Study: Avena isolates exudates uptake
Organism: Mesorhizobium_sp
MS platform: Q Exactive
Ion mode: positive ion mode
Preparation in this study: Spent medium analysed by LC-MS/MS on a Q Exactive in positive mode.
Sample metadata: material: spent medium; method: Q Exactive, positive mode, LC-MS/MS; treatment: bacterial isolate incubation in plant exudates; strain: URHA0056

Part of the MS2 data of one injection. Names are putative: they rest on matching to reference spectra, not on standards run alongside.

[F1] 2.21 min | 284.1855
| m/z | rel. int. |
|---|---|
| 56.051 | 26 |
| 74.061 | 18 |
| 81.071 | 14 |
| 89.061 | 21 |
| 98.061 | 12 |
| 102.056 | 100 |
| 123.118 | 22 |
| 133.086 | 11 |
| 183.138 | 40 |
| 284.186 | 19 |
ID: [M+H]+ of C15H25NO4; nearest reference CCCCCCCCC(=O)CC(=O)NC1CCOC1=O, or a close isomer.
Peak assignments: 56.051 = C3H6N+; 74.061 = C3H8NO+; 81.071 = C6H9+; 98.061 = C5H8NO+; 102.056 = C4H8NO2+; 123.118 = C9H15+; 183.138 = C11H19O2+; 284.186 = C15H26NO4+ (precursor)

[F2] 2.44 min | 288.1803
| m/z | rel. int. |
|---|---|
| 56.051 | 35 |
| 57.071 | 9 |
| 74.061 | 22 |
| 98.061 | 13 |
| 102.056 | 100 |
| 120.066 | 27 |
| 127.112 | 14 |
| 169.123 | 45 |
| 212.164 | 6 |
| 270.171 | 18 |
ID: C14H25NO5, [M+H]+, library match (level 2). SMILES CCCCCCCC(=O)CC(=O)NC(CCO)C(=O)O.
Peak assignments: 56.051 = C3H6N+; 57.071 = C4H9+; 74.061 = C3H8NO+; 98.061 = C5H8NO+; 102.056 = C4H8NO2+; 120.066 = C4H10NO3+; 127.112 = C8H15O+; 169.123 = C10H17O2+; 212.164 = C12H22NO2+ (loss of C2H4O3); 270.171 = C14H24NO4+ (loss of H2O)

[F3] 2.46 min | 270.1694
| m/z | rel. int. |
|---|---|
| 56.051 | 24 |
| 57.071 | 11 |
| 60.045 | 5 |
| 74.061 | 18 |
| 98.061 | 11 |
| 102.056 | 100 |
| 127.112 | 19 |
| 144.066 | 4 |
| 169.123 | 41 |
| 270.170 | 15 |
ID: Putatively 3-oxo-C10-homoserine lactone (C14H23NO4, [M+H]+): CCCCCCCC(=O)CC(=O)NC1CCOC1=O. Class: Organic acids and derivatives / Carboxylic acids and derivatives. Possibly an in-source product of F2.
Peak assignments: 56.051 = C3H6N+; 57.071 = C4H9+; 74.061 = C3H8NO+; 98.061 = C5H8NO+; 102.056 = C4H8NO2+; 127.112 = C8H15O+; 169.123 = C10H17O2+; 270.170 = C14H24NO4+ (precursor)

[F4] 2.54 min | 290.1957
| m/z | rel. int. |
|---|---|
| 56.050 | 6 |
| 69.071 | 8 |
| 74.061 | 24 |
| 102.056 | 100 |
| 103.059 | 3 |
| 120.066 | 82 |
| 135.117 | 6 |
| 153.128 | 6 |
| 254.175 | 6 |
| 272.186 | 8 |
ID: 3-hydroxydecanoyl homoserine, C14H27NO5, [M+H]+, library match (level 2). SMILES CCCCCCCC(O)CC(=O)NC(CCO)C(=O)O Alternative with the same formula: 3-hydroxydecanoyl threonine (CCCCCCCC(O)CC(=O)NC(C(=O)O)C(C)O).
Peak assignments: 56.050 = C3H6N+; 69.071 = C5H9+; 74.061 = C3H8NO+; 102.056 = C4H8NO2+; 120.066 = C4H10NO3+; 135.117 = C10H15+; 153.128 = C10H17O+; 254.175 = C14H24NO3+ (loss of 2 H2O); 272.186 = C14H26NO4+ (loss of H2O)

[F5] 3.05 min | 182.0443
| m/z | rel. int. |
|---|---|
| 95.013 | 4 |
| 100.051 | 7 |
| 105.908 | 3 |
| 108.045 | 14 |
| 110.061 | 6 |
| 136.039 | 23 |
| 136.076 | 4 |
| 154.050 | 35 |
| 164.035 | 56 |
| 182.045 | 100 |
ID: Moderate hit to DIBOA, O=C1C(O)Oc2ccccc2N1O; C8H7NO4 as [M+H]+. The formula is firmer than the structure.
Peak assignments: 108.045 = C6H6NO+ (loss of C2H2O3); 136.039 = C7H6NO2+ (loss of CH2O2); 154.050 = C7H8NO3+ (loss of CO); 164.035 = C8H6NO3+ (loss of H2O); 182.045 = C8H8NO4+ (precursor)

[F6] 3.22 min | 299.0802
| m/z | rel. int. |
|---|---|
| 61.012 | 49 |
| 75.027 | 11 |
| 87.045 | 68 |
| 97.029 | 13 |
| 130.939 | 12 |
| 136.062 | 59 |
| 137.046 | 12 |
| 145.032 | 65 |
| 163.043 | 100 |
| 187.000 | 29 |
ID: Formula C11H14N4O4S, ion [M+H]+. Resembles 5'-Methylthioinosine (CSCC1OC(n2cnc3c(=O)nc[nH]c32)C(O)C1O) but not peak for peak; possibly an isomer. Class: Nucleosides, nucleotides, and analogues > 5-deoxyribonucleosides.
Peak assignments: 61.012 = C2H5S+; 75.027 = C3H7S+; 87.045 = C4H7O2+; 97.029 = C5H5O2+; 137.046 = C5H5N4O+; 145.032 = C6H9O2S+; 163.043 = C6H11O3S+

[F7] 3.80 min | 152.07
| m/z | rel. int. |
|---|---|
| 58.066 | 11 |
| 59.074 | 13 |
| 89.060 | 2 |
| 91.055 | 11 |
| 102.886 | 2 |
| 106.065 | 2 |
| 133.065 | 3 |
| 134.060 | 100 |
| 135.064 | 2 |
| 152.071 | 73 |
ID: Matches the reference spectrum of N-Methylanthranilic Acid. Formula C8H9NO2, ion [M+H]+, structure CNc1ccccc1C(=O)O.
Peak assignments: 91.055 = C7H7+ (loss of CH3NO2); 106.065 = C7H8N+ (loss of CH2O2); 134.060 = C8H8NO+ (loss of H2O); 152.071 = C8H10NO2+ (precursor)

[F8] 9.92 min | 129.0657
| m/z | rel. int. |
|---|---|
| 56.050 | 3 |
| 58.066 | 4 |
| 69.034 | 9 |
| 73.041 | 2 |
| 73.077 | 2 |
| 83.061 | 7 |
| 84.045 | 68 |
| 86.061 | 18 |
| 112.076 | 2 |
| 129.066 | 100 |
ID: Formula C5H8N2O2, ion [M+H]+. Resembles 5,6-dihydro thymine (CC1CNC(=O)NC1=O) but not peak for peak; possibly an isomer. Class: Diazines.
Peak assignments: 58.066 = C3H8N+ (loss of C2HNO2); 69.034 = C4H5O+ (loss of CH4N2O); 73.041 = C2H5N2O+ (loss of C3H4O); 84.045 = C4H6NO+ (loss of CH3NO); 86.061 = C4H8NO+ (loss of HNCO); 129.066 = C5H9N2O2+ (precursor)
